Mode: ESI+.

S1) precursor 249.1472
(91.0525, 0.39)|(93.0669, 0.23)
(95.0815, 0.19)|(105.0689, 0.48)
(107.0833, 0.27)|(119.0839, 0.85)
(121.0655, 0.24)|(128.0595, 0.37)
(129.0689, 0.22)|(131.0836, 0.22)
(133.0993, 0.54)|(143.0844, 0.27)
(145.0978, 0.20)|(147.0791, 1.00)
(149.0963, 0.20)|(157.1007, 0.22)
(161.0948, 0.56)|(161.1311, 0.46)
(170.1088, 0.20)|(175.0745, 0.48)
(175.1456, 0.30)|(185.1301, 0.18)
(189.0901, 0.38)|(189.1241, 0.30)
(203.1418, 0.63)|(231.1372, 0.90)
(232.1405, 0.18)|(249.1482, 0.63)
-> The ion is C15H21O3+. Eluted at 230 s.
Peaks:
- 91.0525 C7H7+ (C8H14O3 lost)
- 105.0689 C8H9+ (C7H12O3 lost)
- 119.0839 C9H11+ (C6H10O3 lost)
- 129.0689 C10H9+ (C5H12O3 lost)
- 131.0836 C10H11+ (C5H10O3 lost)
- 133.0993 C10H13+ (C5H8O3 lost)
- 143.0844 C11H11+ (C4H10O3 lost)
- 147.0791 C10H11O+ (C5H10O2 lost)
- 157.1007 C12H13+ (C3H8O3 lost)
- 161.0948 C11H13O+ (C4H8O2 lost)
- 161.1311 C12H17+ (C3H4O3 lost)
- 170.1088 C13H14+•
- 175.0745 C11H11O2+ (C4H10O lost)
- 175.1456 C13H19+ (C2H2O3 lost)
- 185.1301 C14H17+ (CH2O2 + H2O lost)
- 189.0901 C12H13O2+ (C3H8O lost)
- 203.1418 C14H19O+ (CH2O2 lost)
- 231.1372 C15H19O2+ (H2O lost)
- 249.1482 C15H21O3+ precursor

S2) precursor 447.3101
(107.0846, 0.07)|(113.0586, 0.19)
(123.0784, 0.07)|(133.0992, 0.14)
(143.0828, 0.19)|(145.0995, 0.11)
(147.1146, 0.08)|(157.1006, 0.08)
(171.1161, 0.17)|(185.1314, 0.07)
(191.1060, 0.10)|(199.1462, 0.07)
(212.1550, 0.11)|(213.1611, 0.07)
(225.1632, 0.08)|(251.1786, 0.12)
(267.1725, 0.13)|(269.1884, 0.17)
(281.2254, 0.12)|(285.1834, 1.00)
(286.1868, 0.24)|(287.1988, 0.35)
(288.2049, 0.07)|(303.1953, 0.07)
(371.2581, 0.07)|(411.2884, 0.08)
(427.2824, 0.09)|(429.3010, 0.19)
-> Best ion formula, uncertain: C27H43O5+. Eluted at 244 s.
Peaks:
- 107.0846 C8H11+
- 113.0586 C6H9O2+
- 123.0784 C8H11O+
- 133.0992 C10H13+
- 145.0995 C11H13+
- 147.1146 C11H15+
- 157.1006 C12H13+
- 171.1161 C13H15+
- 185.1314 C14H17+
- 191.1060 C12H15O2+
- 199.1462 C15H19+
- 212.1550 C16H20+•
- 213.1611 C16H21+
- 225.1632 C17H21+
- 269.1884 C19H25O+ (C8H18O4 lost)
- 281.2254 C21H29+ (C6H14O5 lost)
- 285.1834 C19H25O2+ (C8H18O3 lost)
- 287.1988 C19H27O2+ (C8H16O3 lost)
- 411.2884 C27H39O3+ (2 H2O lost)

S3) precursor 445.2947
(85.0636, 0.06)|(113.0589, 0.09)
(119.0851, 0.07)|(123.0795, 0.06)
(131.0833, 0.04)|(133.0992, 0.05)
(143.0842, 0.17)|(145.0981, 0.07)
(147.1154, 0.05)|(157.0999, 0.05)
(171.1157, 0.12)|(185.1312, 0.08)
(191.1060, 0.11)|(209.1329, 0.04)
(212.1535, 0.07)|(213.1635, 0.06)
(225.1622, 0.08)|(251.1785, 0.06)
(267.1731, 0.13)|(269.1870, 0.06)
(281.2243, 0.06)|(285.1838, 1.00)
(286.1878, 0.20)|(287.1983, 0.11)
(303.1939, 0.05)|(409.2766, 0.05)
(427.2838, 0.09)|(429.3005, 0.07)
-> The ion is C27H41O5+. Eluted at 246 s.
Peaks:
- 85.0636 C5H9O+
- 113.0589 C6H9O2+
- 119.0851 C9H11+
- 123.0795 C8H11O+
- 133.0992 C10H13+
- 143.0842 C11H11+
- 147.1154 C11H15+
- 157.0999 C12H13+
- 171.1157 C13H15+
- 185.1312 C14H17+
- 191.1060 C12H15O2+
- 213.1635 C16H21+
- 225.1622 C17H21+
- 251.1785 C19H23+ (C8H18O5 lost)
- 267.1731 C19H23O+ (C8H18O4 lost)
- 269.1870 C19H25O+ (C8H16O4 lost)
- 281.2243 C21H29+ (C6H12O5 lost)
- 285.1838 C19H25O2+ (C8H16O3 lost)
- 287.1983 C19H27O2+ (C8H14O3 lost)
- 303.1939 C19H27O3+ (C8H14O2 lost)
- 427.2838 C27H39O4+ (H2O lost)

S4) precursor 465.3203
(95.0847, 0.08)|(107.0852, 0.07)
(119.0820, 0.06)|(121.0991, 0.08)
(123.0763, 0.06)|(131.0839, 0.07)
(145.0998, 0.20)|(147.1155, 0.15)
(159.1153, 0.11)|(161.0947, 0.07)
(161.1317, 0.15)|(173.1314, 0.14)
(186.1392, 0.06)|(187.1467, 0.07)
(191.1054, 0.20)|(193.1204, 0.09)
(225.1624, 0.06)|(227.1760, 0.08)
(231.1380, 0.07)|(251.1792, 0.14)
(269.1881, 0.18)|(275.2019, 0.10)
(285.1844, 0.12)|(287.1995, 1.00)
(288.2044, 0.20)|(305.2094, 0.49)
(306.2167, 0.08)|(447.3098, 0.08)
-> Likely formula C27H44O6 ([M+H]+, ion C27H45O6+). Class: Steroids and steroid derivatives. Eluted at 250 s.
Peaks:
- 95.0847 C7H11+
- 107.0852 C8H11+
- 121.0991 C9H13+
- 131.0839 C10H11+
- 145.0998 C11H13+
- 147.1155 C11H15+
- 159.1153 C12H15+
- 161.0947 C11H13O+
- 161.1317 C12H17+
- 173.1314 C13H17+
- 187.1467 C14H19+
- 191.1054 C12H15O2+
- 193.1204 C12H17O2+
- 225.1624 C17H21+
- 287.1995 C19H27O2+ (C8H18O4 lost)
- 305.2094 C19H29O3+ (C8H16O3 lost)
- 447.3098 C27H43O5+ (H2O lost)

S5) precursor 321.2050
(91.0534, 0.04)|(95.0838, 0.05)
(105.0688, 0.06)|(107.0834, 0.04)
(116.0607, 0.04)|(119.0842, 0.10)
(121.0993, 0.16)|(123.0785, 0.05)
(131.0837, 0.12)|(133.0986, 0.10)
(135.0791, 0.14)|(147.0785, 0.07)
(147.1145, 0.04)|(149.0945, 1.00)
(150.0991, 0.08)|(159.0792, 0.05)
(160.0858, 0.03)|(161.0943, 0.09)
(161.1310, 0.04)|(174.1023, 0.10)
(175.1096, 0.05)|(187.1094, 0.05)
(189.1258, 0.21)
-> Likely formula C19H28O4 ([M+H]+, ion C19H29O4+). Eluted at 251 s.
Peaks:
- 95.0838 C7H11+
- 105.0688 C8H9+
- 119.0842 C9H11+
- 121.0993 C9H13+
- 123.0785 C8H11O+ (C11H18O3 lost)
- 131.0837 C10H11+ (C9H18O4 lost)
- 135.0791 C9H11O+ (C10H18O3 lost)
- 147.0785 C10H11O+ (C9H18O3 lost)
- 149.0945 C10H13O+ (C9H16O3 lost)
- 159.0792 C11H11O+ (C8H18O3 lost)
- 161.0943 C11H13O+ (C8H16O3 lost)
- 174.1023 C12H14O+•
- 175.1096 C12H15O+ (C7H14O3 lost)
- 187.1094 C13H15O+ (C6H14O3 lost)
- 189.1258 C13H17O+ (C6H12O3 lost)

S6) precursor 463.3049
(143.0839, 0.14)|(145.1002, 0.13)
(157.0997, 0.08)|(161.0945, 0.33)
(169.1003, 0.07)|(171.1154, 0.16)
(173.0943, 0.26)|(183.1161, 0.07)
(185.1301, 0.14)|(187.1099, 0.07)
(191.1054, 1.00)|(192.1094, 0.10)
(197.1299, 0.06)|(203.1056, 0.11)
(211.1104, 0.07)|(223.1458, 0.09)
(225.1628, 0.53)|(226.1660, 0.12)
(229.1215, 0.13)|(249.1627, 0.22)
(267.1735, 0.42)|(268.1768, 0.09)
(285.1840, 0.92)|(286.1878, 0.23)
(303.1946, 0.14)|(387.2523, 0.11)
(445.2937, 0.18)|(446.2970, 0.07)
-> Likely formula C27H42O6 ([M+H]+, ion C27H43O6+). Class: Steroids and steroid derivatives. Eluted at 258 s.
Peaks:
- 143.0839 C11H11+
- 145.1002 C11H13+
- 157.0997 C12H13+
- 161.0945 C11H13O+
- 169.1003 C13H13+
- 171.1154 C13H15+
- 173.0943 C12H13O+
- 183.1161 C14H15+
- 185.1301 C14H17+
- 187.1099 C13H15O+
- 191.1054 C12H15O2+
- 197.1299 C15H17+
- 203.1056 C13H15O2+
- 211.1104 C15H15O+
- 223.1458 C17H19+
- 225.1628 C17H21+
- 229.1215 C15H17O2+
- 249.1627 C19H21+
- 285.1840 C19H25O2+ (C8H18O4 lost)
- 303.1946 C19H27O3+ (C8H16O3 lost)
- 387.2523 C24H35O4+ (C3H8O2 lost)
- 445.2937 C27H41O5+ (H2O lost)

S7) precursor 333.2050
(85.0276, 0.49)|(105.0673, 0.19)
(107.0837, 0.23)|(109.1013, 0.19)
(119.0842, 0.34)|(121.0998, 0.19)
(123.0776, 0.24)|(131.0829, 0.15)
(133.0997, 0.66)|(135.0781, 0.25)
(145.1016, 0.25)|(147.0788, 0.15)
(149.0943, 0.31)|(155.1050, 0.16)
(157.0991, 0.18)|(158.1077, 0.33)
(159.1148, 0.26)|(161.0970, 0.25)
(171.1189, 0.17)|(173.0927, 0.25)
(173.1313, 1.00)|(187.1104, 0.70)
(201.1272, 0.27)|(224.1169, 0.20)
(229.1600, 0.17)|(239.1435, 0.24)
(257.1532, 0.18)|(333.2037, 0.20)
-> The ion is C20H29O4+. Eluted at 263 s.
Peaks:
- 85.0276 C4H5O2+
- 107.0837 C8H11+
- 109.1013 C8H13+
- 119.0842 C9H11+
- 121.0998 C9H13+
- 133.0997 C10H13+
- 147.0788 C10H11O+ (C10H18O3 lost)
- 149.0943 C10H13O+ (C10H16O3 lost)
- 155.1050 C9H15O2+ (C11H14O2 lost)
- 157.0991 C12H13+ (C8H16O4 lost)
- 158.1077 C12H14+•
- 159.1148 C12H15+ (C8H14O4 lost)
- 173.1313 C13H17+ (C7H12O4 lost)
- 187.1104 C13H15O+ (C7H14O3 lost)
- 201.1272 C14H17O+ (C6H12O3 lost)
- 257.1532 C17H21O2+ (C3H8O2 lost)
- 333.2037 C20H29O4+ precursor

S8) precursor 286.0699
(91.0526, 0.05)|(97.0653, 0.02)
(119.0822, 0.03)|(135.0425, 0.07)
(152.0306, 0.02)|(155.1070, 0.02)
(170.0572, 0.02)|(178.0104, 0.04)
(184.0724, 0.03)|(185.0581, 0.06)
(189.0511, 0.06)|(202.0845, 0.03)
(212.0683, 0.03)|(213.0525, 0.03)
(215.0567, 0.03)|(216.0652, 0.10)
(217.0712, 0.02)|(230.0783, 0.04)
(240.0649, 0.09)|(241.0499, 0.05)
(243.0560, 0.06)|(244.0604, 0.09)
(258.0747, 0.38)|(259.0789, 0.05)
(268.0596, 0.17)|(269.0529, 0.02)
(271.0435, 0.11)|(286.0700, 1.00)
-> Likely formula C15H11NO5 ([M+H]+, ion C15H12NO5+). Eluted at 272 s.
Possible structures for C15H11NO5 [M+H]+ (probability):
- 1-amino-2,4,5-trihydroxy-7-methylanthracene-9,10-dione, Cc1cc(O)c2c(c1)C(=O)c1c(N)c(O)cc(O)c1C2=O (0.44)
- 4,5-dihydroxy-3,6-dimethyl-10H-acridine-1,2,9-trione, CC1=C(O)c2[nH]c3c(O)c(C)ccc3c(=O)c2C(=O)C1=O (0.09)
- 2-amino-1,3,8-trihydroxy-6-methylanthracene-9,10-dione, Cc1cc(O)c2c(c1)C(=O)c1cc(O)c(N)c(O)c1C2=O (0.07)
- 8-amino-1,4,5-trihydroxy-2-methylanthracene-9,10-dione, Cc1cc(O)c2c(c1O)C(=O)c1c(N)ccc(O)c1C2=O (0.06)
- none of these (0.34)
Peaks:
- 91.0526 C7H7+ (C8H5NO5 lost)
- 135.0425 C8H7O2+ (C7H5NO3 lost)
- 185.0581 C12H9O2+ (C3H3NO3 lost)
- 202.0845 C12H12NO2+ (C3O3 lost)
- 212.0683 C13H10NO2+ (C2H2O3 lost)
- 213.0525 C13H9O3+ (C2H3NO2 lost)
- 216.0652 C12H10NO3+ (C3H2O2 lost)
- 230.0783 C13H12NO3+ (C2O2 lost)
- 240.0649 C14H10NO3+ (CH2O2 lost)
- 258.0747 C14H12NO4+ (CO lost)
- 268.0596 C15H10NO4+ (H2O lost)
- 271.0435 C14H9NO5+•
- 286.0700 C15H12NO5+ precursor

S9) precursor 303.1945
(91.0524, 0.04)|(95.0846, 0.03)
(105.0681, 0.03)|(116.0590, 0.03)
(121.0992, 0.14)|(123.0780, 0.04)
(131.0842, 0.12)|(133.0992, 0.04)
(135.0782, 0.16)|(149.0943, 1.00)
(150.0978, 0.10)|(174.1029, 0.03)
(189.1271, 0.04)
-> The ion is C19H27O3+. Eluted at 283 s.
Peaks:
- 121.0992 C9H13+ (C10H14O3 lost)
- 131.0842 C10H11+ (C9H16O3 lost)
- 149.0943 C10H13O+ (C9H14O2 lost)

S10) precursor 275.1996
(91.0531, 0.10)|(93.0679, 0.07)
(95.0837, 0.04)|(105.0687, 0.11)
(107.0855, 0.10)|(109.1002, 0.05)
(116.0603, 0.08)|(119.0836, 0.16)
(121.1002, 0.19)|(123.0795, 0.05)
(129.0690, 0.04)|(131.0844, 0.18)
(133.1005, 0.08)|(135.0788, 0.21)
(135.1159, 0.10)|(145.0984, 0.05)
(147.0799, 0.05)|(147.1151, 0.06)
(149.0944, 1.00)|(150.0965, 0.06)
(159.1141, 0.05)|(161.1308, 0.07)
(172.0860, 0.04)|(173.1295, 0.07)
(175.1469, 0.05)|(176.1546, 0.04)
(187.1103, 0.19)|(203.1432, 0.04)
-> The ion is C18H27O2+. Eluted at 289 s.
Peaks:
- 91.0531 C7H7+ (C11H20O2 lost)
- 105.0687 C8H9+ (C10H18O2 lost)
- 107.0855 C8H11+ (C10H16O2 lost)
- 109.1002 C8H13+ (C10H14O2 lost)
- 119.0836 C9H11+ (C9H16O2 lost)
- 121.1002 C9H13+ (C9H14O2 lost)
- 123.0795 C8H11O+ (C10H16O lost)
- 131.0844 C10H11+ (C8H16O2 lost)
- 133.1005 C10H13+ (C8H14O2 lost)
- 135.0788 C9H11O+ (C9H16O lost)
- 135.1159 C10H15+ (C8H12O2 lost)
- 147.0799 C10H11O+ (C8H16O lost)
- 147.1151 C11H15+ (C7H12O2 lost)
- 149.0944 C10H13O+ (C8H14O lost)
- 161.1308 C12H17+ (C6H10O2 lost)
- 175.1469 C13H19+ (C5H8O2 lost)
- 187.1103 C13H15O+ (C5H12O lost)

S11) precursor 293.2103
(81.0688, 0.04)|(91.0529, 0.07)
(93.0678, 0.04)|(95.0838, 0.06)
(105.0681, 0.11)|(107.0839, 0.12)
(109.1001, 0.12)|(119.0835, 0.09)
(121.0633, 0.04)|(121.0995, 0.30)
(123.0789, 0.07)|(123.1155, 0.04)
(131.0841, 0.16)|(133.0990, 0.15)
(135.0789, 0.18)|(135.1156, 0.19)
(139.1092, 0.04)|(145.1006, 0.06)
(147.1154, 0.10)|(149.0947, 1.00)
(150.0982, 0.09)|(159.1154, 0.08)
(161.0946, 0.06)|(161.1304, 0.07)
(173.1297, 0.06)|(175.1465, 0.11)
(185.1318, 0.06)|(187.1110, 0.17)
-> The ion is C18H29O3+. Eluted at 289 s.
Peaks:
- 81.0688 C6H9+
- 91.0529 C7H7+
- 95.0838 C7H11+ (C11H18O3 lost)
- 105.0681 C8H9+ (C10H20O3 lost)
- 107.0839 C8H11+ (C10H18O3 lost)
- 109.1001 C8H13+ (C10H16O3 lost)
- 121.0633 C8H9O+ (C10H20O2 lost)
- 121.0995 C9H13+ (C9H16O3 lost)
- 123.0789 C8H11O+ (C10H18O2 lost)
- 131.0841 C10H11+ (C8H18O3 lost)
- 133.0990 C10H13+ (C8H16O3 lost)
- 135.0789 C9H11O+ (C9H18O2 lost)
- 135.1156 C10H15+ (C8H14O3 lost)
- 145.1006 C11H13+ (C7H16O3 lost)
- 147.1154 C11H15+ (C7H14O3 lost)
- 149.0947 C10H13O+ (C8H16O2 lost)
- 159.1154 C12H15+ (C6H14O3 lost)
- 161.0946 C11H13O+ (C7H16O2 lost)
- 161.1304 C12H17+ (C6H12O3 lost)
- 175.1465 C13H19+ (C5H10O3 lost)

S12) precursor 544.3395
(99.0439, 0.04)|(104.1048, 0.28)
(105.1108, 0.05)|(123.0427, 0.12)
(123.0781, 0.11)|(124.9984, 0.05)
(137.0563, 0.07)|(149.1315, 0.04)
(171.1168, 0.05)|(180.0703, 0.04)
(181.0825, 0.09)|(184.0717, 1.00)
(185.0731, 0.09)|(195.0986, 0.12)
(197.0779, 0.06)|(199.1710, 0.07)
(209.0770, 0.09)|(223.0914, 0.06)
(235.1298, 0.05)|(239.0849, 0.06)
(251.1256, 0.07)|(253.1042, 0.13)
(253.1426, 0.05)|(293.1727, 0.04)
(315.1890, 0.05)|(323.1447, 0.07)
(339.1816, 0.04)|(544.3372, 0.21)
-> lysophosphatidylcholine; LPC 20:4; C28H50NO7P; [M+H]+. Eluted at 292 s.
Peaks:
- 99.0439 C5H7O2+
- 124.9984 C2H6O4P+
- 149.1315 C11H17+
- 184.0717 C5H15NO4P+
- 235.1298 C14H19O3+
- 239.0849 C19H11+
- 251.1256 C14H19O4+
- 253.1426 C14H21O4+
- 293.1727 C17H25O4+
- 315.1890 C13H32O6P+
- 544.3372 C28H51NO7P+ precursor

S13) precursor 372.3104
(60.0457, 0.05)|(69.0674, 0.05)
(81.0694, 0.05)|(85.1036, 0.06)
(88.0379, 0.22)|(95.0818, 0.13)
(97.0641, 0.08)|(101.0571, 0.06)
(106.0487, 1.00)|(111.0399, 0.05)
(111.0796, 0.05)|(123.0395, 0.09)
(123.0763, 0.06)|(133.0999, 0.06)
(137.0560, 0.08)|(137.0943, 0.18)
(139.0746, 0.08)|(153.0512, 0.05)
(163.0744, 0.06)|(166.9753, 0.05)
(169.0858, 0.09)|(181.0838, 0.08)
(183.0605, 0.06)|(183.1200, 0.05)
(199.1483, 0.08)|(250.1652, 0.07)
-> The ion is C21H42NO4+. Class: Carboxylic acids and derivatives. Eluted at 356 s.
Peaks:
- 81.0694 C6H9+
- 88.0379 C3H6NO2+
- 97.0641 C6H9O+
- 106.0487 C3H8NO3+
- 111.0796 C7H11O+
- 133.0999 C10H13+
- 137.0943 C9H13O+
- 139.0746 C8H11O2+
- 163.0744 C10H11O2+
- 181.0838 C10H13O3+ (C11H29NO lost)

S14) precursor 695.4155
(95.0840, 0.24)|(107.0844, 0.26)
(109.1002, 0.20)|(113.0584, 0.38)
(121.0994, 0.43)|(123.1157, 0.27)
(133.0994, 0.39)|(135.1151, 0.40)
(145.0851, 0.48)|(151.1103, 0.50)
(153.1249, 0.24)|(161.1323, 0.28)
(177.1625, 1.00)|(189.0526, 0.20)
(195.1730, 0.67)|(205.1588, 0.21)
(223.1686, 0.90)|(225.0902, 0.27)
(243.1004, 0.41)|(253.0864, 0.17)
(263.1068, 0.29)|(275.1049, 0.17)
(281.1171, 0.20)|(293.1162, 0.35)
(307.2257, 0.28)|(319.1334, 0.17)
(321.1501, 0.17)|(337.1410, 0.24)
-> The ion is C41H59O9+. Eluted at 373 s.
Peaks:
- 95.0840 C7H11+
- 107.0844 C8H11+
- 109.1002 C8H13+
- 113.0584 C6H9O2+
- 121.0994 C9H13+
- 123.1157 C9H15+
- 133.0994 C10H13+
- 135.1151 C10H15+
- 145.0851 C7H13O3+
- 151.1103 C10H15O+
- 161.1323 C12H17+
- 177.1625 C13H21+
- 189.0526 C11H9O3+
- 195.1730 C13H23O+
- 223.1686 C14H23O2+
- 225.0902 C15H13O2+
- 243.1004 C15H15O3+
- 275.1049 C19H15O2+
- 293.1162 C19H17O3+
- 307.2257 C19H31O3+
- 321.1501 C14H25O8+
- 337.1410 C21H21O4+

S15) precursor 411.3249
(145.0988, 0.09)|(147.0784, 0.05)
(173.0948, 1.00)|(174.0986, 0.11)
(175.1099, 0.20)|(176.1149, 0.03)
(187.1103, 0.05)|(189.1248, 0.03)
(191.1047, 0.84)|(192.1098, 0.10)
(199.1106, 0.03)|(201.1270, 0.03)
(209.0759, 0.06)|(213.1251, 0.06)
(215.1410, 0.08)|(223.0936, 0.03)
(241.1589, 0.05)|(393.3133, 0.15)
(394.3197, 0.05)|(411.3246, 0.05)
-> The ion is C28H43O2+. Class: Steroids and steroid derivatives. Eluted at 381 s.
Peaks:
- 147.0784 C10H11O+
- 173.0948 C12H13O+
- 175.1099 C12H15O+
- 187.1103 C13H15O+
- 191.1047 C12H15O2+
- 213.1251 C15H17O+ (C13H26O lost)
- 215.1410 C15H19O+ (C13H24O lost)
- 393.3133 C28H41O+ (H2O lost)
- 411.3246 C28H43O2+ precursor

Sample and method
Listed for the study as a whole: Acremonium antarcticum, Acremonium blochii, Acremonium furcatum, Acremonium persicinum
Acquired on: impact HD
Preparation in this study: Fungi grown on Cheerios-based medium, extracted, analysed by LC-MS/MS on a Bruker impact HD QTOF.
Method: LC-MS/MS, Bruker impact HD
Medium: Cheerios-based medium
Title: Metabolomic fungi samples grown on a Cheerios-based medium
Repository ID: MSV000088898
